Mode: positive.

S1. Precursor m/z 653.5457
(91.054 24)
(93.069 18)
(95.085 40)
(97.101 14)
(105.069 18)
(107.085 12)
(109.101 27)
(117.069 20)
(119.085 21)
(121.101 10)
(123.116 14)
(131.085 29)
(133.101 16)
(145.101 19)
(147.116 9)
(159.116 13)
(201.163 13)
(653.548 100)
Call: The ion is C43H73O4+. Class: Glycerolipids. Confidence 0.98. tR 50.9 min.
Fragment ions: 653.548 precursor | 201.163 C15H21+ | 159.116 C12H15+ | 147.116 C11H15+ | 145.101 C11H13+ | 133.101 C10H13+ | 131.085 C10H11+ | 123.116 C9H15+ | 121.101 C9H13+ | 119.085 C9H11+ | 117.069 C9H9+ | 109.101 C8H13+ | 107.085 C8H11+ | 105.069 C8H9+ | 97.101 C7H13+ | 95.085 C7H11+ | 93.069 C7H9+ | 91.054 C7H7+

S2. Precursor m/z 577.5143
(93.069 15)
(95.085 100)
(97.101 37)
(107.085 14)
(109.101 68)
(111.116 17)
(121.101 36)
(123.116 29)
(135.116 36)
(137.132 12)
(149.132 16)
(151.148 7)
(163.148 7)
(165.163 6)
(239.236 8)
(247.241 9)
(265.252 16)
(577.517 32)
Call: The ion is C37H69O4+. Class: Glycerolipids. Confidence 1.00. tR 56.1 min.
Fragment ions: 577.517 precursor | 265.252 C18H33O+ | 247.241 C18H31+ | 239.236 C16H31O+ | 165.163 C12H21+ | 163.148 C12H19+ | 151.148 C11H19+ | 149.132 C11H17+ | 137.132 C10H17+ | 135.116 C10H15+ | 123.116 C9H15+ | 121.101 C9H13+ | 111.116 C8H15+ | 109.101 C8H13+ | 107.085 C8H11+ | 97.101 C7H13+ | 95.085 C7H11+ | 93.069 C7H9+

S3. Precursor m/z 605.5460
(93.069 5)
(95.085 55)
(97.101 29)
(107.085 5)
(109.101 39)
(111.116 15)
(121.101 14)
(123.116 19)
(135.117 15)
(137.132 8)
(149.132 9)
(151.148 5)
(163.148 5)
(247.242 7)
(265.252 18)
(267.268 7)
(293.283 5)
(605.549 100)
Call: Likely formula C39H74O5 ([M+H-H2O]+, ion C39H73O4+). Class: Glycerolipids. Confidence 0.95. tR 52.7 min.
Fragment ions: 605.549 precursor | 293.283 C20H37O+ | 267.268 C18H35O+ | 265.252 C18H33O+ | 247.242 C18H31+ | 163.148 C12H19+ | 151.148 C11H19+ | 149.132 C11H17+ | 137.132 C10H17+ | 135.117 C10H15+ | 123.116 C9H15+ | 121.101 C9H13+ | 111.116 C8H15+ | 109.101 C8H13+ | 107.085 C8H11+ | 97.101 C7H13+ | 95.085 C7H11+ | 93.069 C7H9+

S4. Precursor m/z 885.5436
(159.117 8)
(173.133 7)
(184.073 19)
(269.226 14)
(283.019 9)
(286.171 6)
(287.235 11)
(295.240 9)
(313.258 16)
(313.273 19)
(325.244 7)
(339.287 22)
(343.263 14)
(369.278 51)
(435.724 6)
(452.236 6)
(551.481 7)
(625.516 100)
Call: Likely formula C47H81O13P ([M+H]+, ion C47H82O13P+). Class: Glycerophospholipids. Confidence 0.95. tR 45.7 min.
Fragment ions: 369.278 C25H37O2+ | 343.263 C23H35O2+ | 339.287 C21H39O3+ | 313.273 C19H37O3+ | 295.240 C15H36O3P+ | 269.226 C20H29+ | 184.073 C9H12O4+• | 159.117 C12H15+

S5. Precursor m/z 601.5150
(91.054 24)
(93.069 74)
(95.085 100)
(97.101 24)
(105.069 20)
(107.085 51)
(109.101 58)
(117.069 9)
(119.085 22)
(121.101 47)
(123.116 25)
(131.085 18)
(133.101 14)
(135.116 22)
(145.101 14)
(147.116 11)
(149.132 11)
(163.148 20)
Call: Likely formula C39H70O5 ([M+H-H2O]+, ion C39H69O4+). Class: Glycerolipids. Confidence 0.96. tR 47.1 min.
Fragment ions: 163.148 C12H19+ | 149.132 C11H17+ | 147.116 C11H15+ | 145.101 C11H13+ | 135.116 C10H15+ | 133.101 C10H13+ | 131.085 C10H11+ | 123.116 C9H15+ | 121.101 C9H13+ | 119.085 C9H11+ | 117.069 C9H9+ | 109.101 C8H13+ | 107.085 C8H11+ | 105.069 C8H9+ | 97.101 C7H13+ | 95.085 C7H11+ | 93.069 C7H9+ | 91.054 C7H7+

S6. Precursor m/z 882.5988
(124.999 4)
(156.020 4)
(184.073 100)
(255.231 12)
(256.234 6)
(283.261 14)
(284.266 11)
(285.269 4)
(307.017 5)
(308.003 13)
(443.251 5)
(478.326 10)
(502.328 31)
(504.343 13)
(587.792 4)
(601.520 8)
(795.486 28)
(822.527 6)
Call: Level 3: PC 44:10 | C52H84NO8P | [M+H]+. Only the total of carbons and double bonds is known. tR 53.9 min.
Fragment ions: 478.326 C24H49NO6P+ | 283.261 C18H35O2+ | 255.231 C16H31O2+ | 184.073 C5H15NO4P+ | 124.999 C2H6O4P+

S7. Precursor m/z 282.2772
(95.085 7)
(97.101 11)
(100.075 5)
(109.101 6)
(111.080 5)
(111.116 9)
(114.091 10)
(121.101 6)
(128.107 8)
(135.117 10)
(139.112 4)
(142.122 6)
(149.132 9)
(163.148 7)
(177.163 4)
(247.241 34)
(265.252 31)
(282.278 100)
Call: FA 18:1 amide, C18H35NO, [M+H]+ (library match). Class: fatty acid amide. tR 47.6 min.
Fragment ions: 282.278 precursor | 265.252 C18H33O+ (NH3 lost) | 247.241 C18H31+ (H2O + NH3 lost) | 149.132 C11H17+ | 142.122 C8H16NO+ | 139.112 C9H15O+ | 135.117 C10H15+ | 128.107 C7H14NO+ | 121.101 C9H13+ | 114.091 C6H12NO+ | 111.116 C8H15+ | 111.080 C7H11O+ | 109.101 C8H13+ | 100.075 C5H10NO+ | 97.101 C7H13+ | 95.085 C7H11+

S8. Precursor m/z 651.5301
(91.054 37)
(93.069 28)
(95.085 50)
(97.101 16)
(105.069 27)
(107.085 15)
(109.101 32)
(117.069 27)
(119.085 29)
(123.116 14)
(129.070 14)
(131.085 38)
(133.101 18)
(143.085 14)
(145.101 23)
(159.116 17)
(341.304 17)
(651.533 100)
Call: The ion is C43H71O4+. Class: Glycerolipids. Confidence 0.97. tR 49.6 min.
Fragment ions: 651.533 precursor | 341.304 C21H41O3+ | 159.116 C12H15+ | 145.101 C11H13+ | 143.085 C11H11+ | 133.101 C10H13+ | 131.085 C10H11+ | 129.070 C10H9+ | 123.116 C9H15+ | 119.085 C9H11+ | 117.069 C9H9+ | 109.101 C8H13+ | 107.085 C8H11+ | 105.069 C8H9+ | 97.101 C7H13+ | 95.085 C7H11+ | 93.069 C7H9+ | 91.054 C7H7+

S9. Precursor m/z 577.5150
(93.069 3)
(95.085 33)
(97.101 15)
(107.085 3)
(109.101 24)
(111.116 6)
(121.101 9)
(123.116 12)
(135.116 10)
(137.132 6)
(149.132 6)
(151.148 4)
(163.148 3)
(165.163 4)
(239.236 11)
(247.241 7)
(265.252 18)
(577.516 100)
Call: The ion is C37H69O4+. Class: Glycerolipids. Confidence 1.00. tR 48.6 min.
Fragment ions: 577.516 precursor | 265.252 C18H33O+ | 247.241 C18H31+ | 239.236 C16H31O+ | 165.163 C12H21+ | 163.148 C12H19+ | 151.148 C11H19+ | 149.132 C11H17+ | 137.132 C10H17+ | 135.116 C10H15+ | 123.116 C9H15+ | 121.101 C9H13+ | 111.116 C8H15+ | 109.101 C8H13+ | 107.085 C8H11+ | 97.101 C7H13+ | 95.085 C7H11+ | 93.069 C7H9+

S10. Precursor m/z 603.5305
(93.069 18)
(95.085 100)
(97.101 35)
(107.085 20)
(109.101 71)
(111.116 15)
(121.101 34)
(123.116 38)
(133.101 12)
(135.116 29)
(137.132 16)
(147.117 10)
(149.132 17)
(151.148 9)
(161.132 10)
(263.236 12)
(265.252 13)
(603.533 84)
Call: Likely formula C39H72O5 ([M+H-H2O]+, ion C39H71O4+). Class: Glycerolipids. Confidence 0.92. tR 50.4 min.
Fragment ions: 603.533 precursor | 265.252 C18H33O+ | 263.236 C18H31O+ | 161.132 C12H17+ | 151.148 C11H19+ | 149.132 C11H17+ | 147.117 C11H15+ | 137.132 C10H17+ | 135.116 C10H15+ | 133.101 C10H13+ | 123.116 C9H15+ | 121.101 C9H13+ | 111.116 C8H15+ | 109.101 C8H13+ | 107.085 C8H11+ | 97.101 C7H13+ | 95.085 C7H11+ | 93.069 C7H9+

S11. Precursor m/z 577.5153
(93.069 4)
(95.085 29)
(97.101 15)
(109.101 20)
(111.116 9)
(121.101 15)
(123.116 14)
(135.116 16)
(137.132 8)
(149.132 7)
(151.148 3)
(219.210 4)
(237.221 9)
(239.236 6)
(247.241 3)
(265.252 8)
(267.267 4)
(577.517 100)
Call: The ion is C37H69O4+. Class: Glycerolipids. Confidence 1.00. tR 49.7 min.
Fragment ions: 577.517 precursor | 267.267 C18H35O+ | 265.252 C18H33O+ | 247.241 C18H31+ | 239.236 C16H31O+ | 237.221 C16H29O+ | 219.210 C16H27+ | 151.148 C11H19+ | 149.132 C11H17+ | 137.132 C10H17+ | 135.116 C10H15+ | 123.116 C9H15+ | 121.101 C9H13+ | 111.116 C8H15+ | 109.101 C8H13+ | 97.101 C7H13+ | 95.085 C7H11+ | 93.069 C7H9+

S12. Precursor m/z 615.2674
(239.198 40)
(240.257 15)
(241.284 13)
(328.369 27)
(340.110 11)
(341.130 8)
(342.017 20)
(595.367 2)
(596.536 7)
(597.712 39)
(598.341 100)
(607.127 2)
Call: Unknown. tR 48.1 min.

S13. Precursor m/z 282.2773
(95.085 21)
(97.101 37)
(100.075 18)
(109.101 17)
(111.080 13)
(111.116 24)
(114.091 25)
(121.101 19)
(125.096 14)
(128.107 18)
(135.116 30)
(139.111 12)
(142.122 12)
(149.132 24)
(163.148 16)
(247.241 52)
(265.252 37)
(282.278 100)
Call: Lipid FA 18:1 amide (C18H35NO, [M+H]+), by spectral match. Belongs to fatty acid amide. tR 48.9 min.
Fragment ions: 282.278 precursor | 265.252 C18H33O+ (NH3 lost) | 247.241 C18H31+ (H2O + NH3 lost) | 149.132 C11H17+ | 142.122 C8H16NO+ | 139.111 C9H15O+ | 135.116 C10H15+ | 128.107 C7H14NO+ | 125.096 C8H13O+ | 121.101 C9H13+ | 114.091 C6H12NO+ | 111.116 C8H15+ | 111.080 C7H11O+ | 109.101 C8H13+ | 100.075 C5H10NO+ | 97.101 C7H13+ | 95.085 C7H11+

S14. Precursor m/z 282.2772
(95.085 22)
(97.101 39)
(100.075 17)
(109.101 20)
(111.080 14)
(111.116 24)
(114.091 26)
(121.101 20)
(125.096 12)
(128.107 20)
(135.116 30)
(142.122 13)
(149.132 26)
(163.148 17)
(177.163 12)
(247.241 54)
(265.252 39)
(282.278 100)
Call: Lipid FA 18:1 amide (C18H35NO, [M+H]+), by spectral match. The chain is known only by its carbons and double bonds. Class: fatty acid amide. tR 50.2 min.
Fragment ions: 282.278 precursor | 265.252 C18H33O+ (NH3 lost) | 247.241 C18H31+ (H2O + NH3 lost) | 149.132 C11H17+ | 142.122 C8H16NO+ | 135.116 C10H15+ | 128.107 C7H14NO+ | 125.096 C8H13O+ | 121.101 C9H13+ | 114.091 C6H12NO+ | 111.116 C8H15+ | 111.080 C7H11O+ | 109.101 C8H13+ | 100.075 C5H10NO+ | 97.101 C7H13+ | 95.085 C7H11+

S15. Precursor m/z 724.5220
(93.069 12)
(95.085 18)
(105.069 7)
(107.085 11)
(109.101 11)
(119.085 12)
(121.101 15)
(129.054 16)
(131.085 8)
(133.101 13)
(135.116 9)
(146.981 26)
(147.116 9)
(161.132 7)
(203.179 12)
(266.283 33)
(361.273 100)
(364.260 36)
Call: The ion is C41H75NO7P+. Class: Glycerophospholipids. Confidence 1.00. tR 55.2 min.
Fragment ions: 364.260 C18H39NO4P+ | 361.273 C23H37O3+ | 266.283 C18H36N+ | 203.179 C15H23+ | 161.132 C12H17+ | 147.116 C11H15+ | 135.116 C10H15+ | 133.101 C10H13+ | 131.085 C10H11+ | 129.054 C6H9O3+ | 121.101 C9H13+ | 119.085 C9H11+ | 109.101 C8H13+ | 107.085 C8H11+ | 105.069 C8H9+ | 95.085 C7H11+ | 93.069 C7H9+

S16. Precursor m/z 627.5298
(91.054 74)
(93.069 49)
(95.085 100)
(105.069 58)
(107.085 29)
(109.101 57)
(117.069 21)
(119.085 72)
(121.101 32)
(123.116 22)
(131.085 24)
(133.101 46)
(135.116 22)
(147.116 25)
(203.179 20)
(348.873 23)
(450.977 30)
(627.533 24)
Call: Likely formula C41H72O5 ([M+H-H2O]+, ion C41H71O4+). Class: Glycerolipids. Confidence 0.96. tR 49.1 min.
Fragment ions: 627.533 precursor | 203.179 C15H23+ | 147.116 C11H15+ | 135.116 C10H15+ | 133.101 C10H13+ | 131.085 C10H11+ | 123.116 C9H15+ | 121.101 C9H13+ | 119.085 C9H11+ | 117.069 C9H9+ | 109.101 C8H13+ | 107.085 C8H11+ | 105.069 C8H9+ | 95.085 C7H11+ | 93.069 C7H9+ | 91.054 C7H7+

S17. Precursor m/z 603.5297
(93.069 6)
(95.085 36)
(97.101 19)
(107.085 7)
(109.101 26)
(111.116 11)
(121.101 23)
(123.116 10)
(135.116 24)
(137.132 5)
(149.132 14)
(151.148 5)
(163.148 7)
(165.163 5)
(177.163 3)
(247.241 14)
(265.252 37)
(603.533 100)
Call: Likely formula C39H72O5 ([M+H-H2O]+, ion C39H71O4+). Class: Glycerolipids. Confidence 0.96. tR 56.5 min.
Fragment ions: 603.533 precursor | 265.252 C18H33O+ | 247.241 C18H31+ | 177.163 C13H21+ | 165.163 C12H21+ | 163.148 C12H19+ | 151.148 C11H19+ | 149.132 C11H17+ | 137.132 C10H17+ | 135.116 C10H15+ | 123.116 C9H15+ | 121.101 C9H13+ | 111.116 C8H15+ | 109.101 C8H13+ | 107.085 C8H11+ | 97.101 C7H13+ | 95.085 C7H11+ | 93.069 C7H9+

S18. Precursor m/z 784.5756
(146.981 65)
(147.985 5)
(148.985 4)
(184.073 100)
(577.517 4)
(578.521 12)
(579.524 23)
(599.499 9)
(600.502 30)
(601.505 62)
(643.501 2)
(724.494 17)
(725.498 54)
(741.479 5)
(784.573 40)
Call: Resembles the [M+Na]+ spectrum of PC 34:1 (m/z 782.5670); the precursor differs by +H2. That gives C42H84NO8P ([M+Na]+). The formula is firmer than the structure. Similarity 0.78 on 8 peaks. tR 56.0 min.
Fragment ions: 784.573 precursor | 146.981 C2H5NaO4P+

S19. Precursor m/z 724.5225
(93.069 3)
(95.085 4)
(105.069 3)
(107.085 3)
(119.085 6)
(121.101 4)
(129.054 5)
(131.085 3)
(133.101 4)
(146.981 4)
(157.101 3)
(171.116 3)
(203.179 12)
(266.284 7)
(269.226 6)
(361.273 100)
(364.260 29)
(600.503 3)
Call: The ion is C41H75NO7P+. Class: Glycerophospholipids. Confidence 1.00. tR 56.3 min.
Fragment ions: 364.260 C18H39NO4P+ | 361.273 C23H37O3+ | 269.226 C20H29+ | 266.284 C18H36N+ | 203.179 C15H23+ | 129.054 C6H9O3+ | 119.085 C9H11+

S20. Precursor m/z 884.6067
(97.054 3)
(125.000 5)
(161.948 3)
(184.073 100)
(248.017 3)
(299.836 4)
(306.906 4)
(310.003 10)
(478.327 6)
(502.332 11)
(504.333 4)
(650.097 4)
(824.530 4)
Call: Fragments are those of a phosphatidylcholine. Mass fits PC 44:9, C52H86NO8P, as [M+H]+. tR 53.1 min.
Fragment ions: 502.332 C33H44NO3+ | 478.327 C24H49NO6P+ | 184.073 C5H15NO4P+ | 125.000 C2H6O4P+

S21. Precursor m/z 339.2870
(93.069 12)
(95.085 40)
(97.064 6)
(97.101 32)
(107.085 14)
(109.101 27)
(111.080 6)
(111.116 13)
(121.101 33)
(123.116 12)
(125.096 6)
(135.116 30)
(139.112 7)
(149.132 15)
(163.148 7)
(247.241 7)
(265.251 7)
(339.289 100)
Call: The ion is C21H39O3+. Confidence 1.00. tR 47.6 min.
Fragment ions: 339.289 precursor | 265.251 C18H33O+ (C3H6O2 lost) | 247.241 C18H31+ (C3H8O3 lost) | 163.148 C12H19+ | 149.132 C11H17+ | 139.112 C9H15O+ | 135.116 C10H15+ | 125.096 C8H13O+ | 123.116 C9H15+ | 121.101 C9H13+ | 111.116 C8H15+ | 111.080 C7H11O+ | 109.101 C8H13+ | 107.085 C8H11+ | 97.101 C7H13+ | 97.064 C6H9O+ | 95.085 C7H11+ | 93.069 C7H9+

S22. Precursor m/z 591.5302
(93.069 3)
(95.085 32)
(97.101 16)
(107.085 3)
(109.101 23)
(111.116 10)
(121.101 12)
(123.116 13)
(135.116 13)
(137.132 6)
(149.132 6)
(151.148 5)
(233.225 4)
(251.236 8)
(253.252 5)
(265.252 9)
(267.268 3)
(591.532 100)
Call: Likely formula C38H72O5 ([M+H-H2O]+, ion C38H71O4+). Class: Glycerolipids. Confidence 0.95. tR 51.5 min.
Fragment ions: 591.532 precursor | 267.268 C18H35O+ | 265.252 C18H33O+ | 253.252 C17H33O+ | 251.236 C17H31O+ | 233.225 C17H29+ | 151.148 C11H19+ | 149.132 C11H17+ | 137.132 C10H17+ | 135.116 C10H15+ | 123.116 C9H15+ | 121.101 C9H13+ | 111.116 C8H15+ | 109.101 C8H13+ | 107.085 C8H11+ | 97.101 C7H13+ | 95.085 C7H11+ | 93.069 C7H9+

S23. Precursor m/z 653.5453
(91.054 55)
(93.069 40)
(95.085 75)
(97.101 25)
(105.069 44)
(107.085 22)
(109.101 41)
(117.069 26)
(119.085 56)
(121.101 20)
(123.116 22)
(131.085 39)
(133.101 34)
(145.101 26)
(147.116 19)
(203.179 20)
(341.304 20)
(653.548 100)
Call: The ion is C43H73O4+. Class: Glycerolipids. Confidence 0.98. tR 52.1 min.
Fragment ions: 653.548 precursor | 341.304 C21H41O3+ | 203.179 C15H23+ | 147.116 C11H15+ | 145.101 C11H13+ | 133.101 C10H13+ | 131.085 C10H11+ | 123.116 C9H15+ | 121.101 C9H13+ | 119.085 C9H11+ | 117.069 C9H9+ | 109.101 C8H13+ | 107.085 C8H11+ | 105.069 C8H9+ | 97.101 C7H13+ | 95.085 C7H11+ | 93.069 C7H9+ | 91.054 C7H7+

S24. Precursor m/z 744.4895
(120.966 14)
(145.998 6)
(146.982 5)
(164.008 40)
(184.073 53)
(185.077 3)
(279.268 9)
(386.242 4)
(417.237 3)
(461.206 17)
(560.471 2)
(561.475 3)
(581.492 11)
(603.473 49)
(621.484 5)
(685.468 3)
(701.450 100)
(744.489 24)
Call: The ion is C41H72NNaO7P+. Class: Glycerophospholipids. Confidence 0.96. tR 53.5 min.
Fragment ions: 744.489 precursor | 701.450 C39H67NaO7P+ (C2H5N lost) | 603.473 C39H64NaO3+ | 581.492 C39H65O3+ | 461.206 C23H35NaO6P+ | 386.242 C18H38NNaO4P+ | 279.268 C19H35O+ | 164.008 C2H8NNaO4P+ | 146.982 C2H5NaO4P+ | 145.998 C2H6NNaO3P+

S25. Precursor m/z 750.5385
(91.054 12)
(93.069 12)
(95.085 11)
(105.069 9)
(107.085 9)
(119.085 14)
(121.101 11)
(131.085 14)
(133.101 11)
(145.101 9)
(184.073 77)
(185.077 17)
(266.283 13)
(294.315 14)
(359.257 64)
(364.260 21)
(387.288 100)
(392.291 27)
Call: The ion is C43H77NO7P+. Class: Glycerophospholipids. Confidence 1.00. tR 57.0 min.
Fragment ions: 392.291 C20H43NO4P+ | 387.288 C25H39O3+ | 364.260 C18H39NO4P+ | 359.257 C23H35O3+ | 294.315 C20H40N+ | 266.283 C18H36N+ | 184.073 C5H15NO4P+ | 145.101 C11H13+ | 133.101 C10H13+ | 131.085 C10H11+ | 121.101 C9H13+ | 119.085 C9H11+ | 107.085 C8H11+ | 105.069 C8H9+ | 95.085 C7H11+ | 93.069 C7H9+ | 91.054 C7H7+

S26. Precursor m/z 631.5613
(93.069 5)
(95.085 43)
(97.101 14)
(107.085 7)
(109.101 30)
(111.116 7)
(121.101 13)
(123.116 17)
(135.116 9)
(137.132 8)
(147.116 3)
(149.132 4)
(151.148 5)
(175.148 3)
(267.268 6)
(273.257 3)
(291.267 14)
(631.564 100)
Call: Tentative composition C41H75O4+. tR 53.5 min.
Fragment ions: 631.564 precursor | 291.267 C20H35O+ | 273.257 C20H33+ | 267.268 C18H35O+ | 175.148 C13H19+ | 151.148 C11H19+ | 149.132 C11H17+ | 147.116 C11H15+ | 137.132 C10H17+ | 135.116 C10H15+ | 123.116 C9H15+ | 121.101 C9H13+ | 111.116 C8H15+ | 109.101 C8H13+ | 107.085 C8H11+ | 97.101 C7H13+ | 95.085 C7H11+ | 93.069 C7H9+

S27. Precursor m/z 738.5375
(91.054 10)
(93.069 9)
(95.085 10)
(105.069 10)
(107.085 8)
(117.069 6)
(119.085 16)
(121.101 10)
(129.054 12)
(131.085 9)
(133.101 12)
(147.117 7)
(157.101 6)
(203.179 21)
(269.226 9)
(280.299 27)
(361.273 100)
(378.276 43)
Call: The ion is C42H77NO7P+. Class: Glycerophospholipids. Confidence 1.00. tR 56.5 min.
Fragment ions: 378.276 C19H41NO4P+ | 361.273 C23H37O3+ | 280.299 C19H38N+ | 269.226 C20H29+ | 203.179 C15H23+ | 157.101 C12H13+ | 147.117 C11H15+ | 133.101 C10H13+ | 131.085 C10H11+ | 129.054 C6H9O3+ | 121.101 C9H13+ | 119.085 C9H11+ | 117.069 C9H9+ | 107.085 C8H11+ | 105.069 C8H9+ | 95.085 C7H11+ | 93.069 C7H9+ | 91.054 C7H7+

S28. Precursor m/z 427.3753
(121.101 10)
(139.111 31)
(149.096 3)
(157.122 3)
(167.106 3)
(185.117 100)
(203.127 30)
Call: Likely formula C26H50O4 ([M+H]+, ion C26H51O4+). Class: Fatty Acyls. Confidence 1.00. tR 48.0 min.
Candidates for C26H50O4 [M+H]+, with the chance of each: bis (2ethylhexyl) sebacate, CCCCC(CC)COC(=O)CCCCCCCCC(=O)OCC(CC)CCCC: 22% | Dioctyl sebacate, CCCCCCCCOC(=O)CCCCCCCCC(=O)OCCCCCCCC: 9% | none of these: 69%
Fragment ions: 203.127 C10H19O4+ | 185.117 C10H17O3+ | 139.111 C9H15O+ | 121.101 C9H13+

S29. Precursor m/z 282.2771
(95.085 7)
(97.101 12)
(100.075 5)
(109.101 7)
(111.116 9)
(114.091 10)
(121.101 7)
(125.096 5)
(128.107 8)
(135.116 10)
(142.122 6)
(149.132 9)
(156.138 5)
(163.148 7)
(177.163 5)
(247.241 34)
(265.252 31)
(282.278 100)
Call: Lipid FA 18:1 amide (C18H35NO, [M+H]+), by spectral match. Belongs to fatty acid amide. tR 46.5 min.
Fragment ions: 282.278 precursor | 265.252 C18H33O+ (NH3 lost) | 247.241 C18H31+ (H2O + NH3 lost) | 156.138 C9H18NO+ | 149.132 C11H17+ | 142.122 C8H16NO+ | 135.116 C10H15+ | 128.107 C7H14NO+ | 125.096 C8H13O+ | 121.101 C9H13+ | 114.091 C6H12NO+ | 111.116 C8H15+ | 109.101 C8H13+ | 100.075 C5H10NO+ | 97.101 C7H13+ | 95.085 C7H11+

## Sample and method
Organism: Homo sapiens
MS platform: LTQ Orbitrap Velos
Preparation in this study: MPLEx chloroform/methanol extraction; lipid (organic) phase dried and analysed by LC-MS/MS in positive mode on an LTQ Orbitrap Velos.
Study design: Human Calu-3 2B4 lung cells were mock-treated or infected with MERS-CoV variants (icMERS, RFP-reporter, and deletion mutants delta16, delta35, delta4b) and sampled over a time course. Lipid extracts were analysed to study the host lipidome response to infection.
Time: 0 hours
Material: Calu-3 2B4 cells
Method: lipidomics, positive mode
Treatment: MERS-CoV delta35 mutant infection
Project: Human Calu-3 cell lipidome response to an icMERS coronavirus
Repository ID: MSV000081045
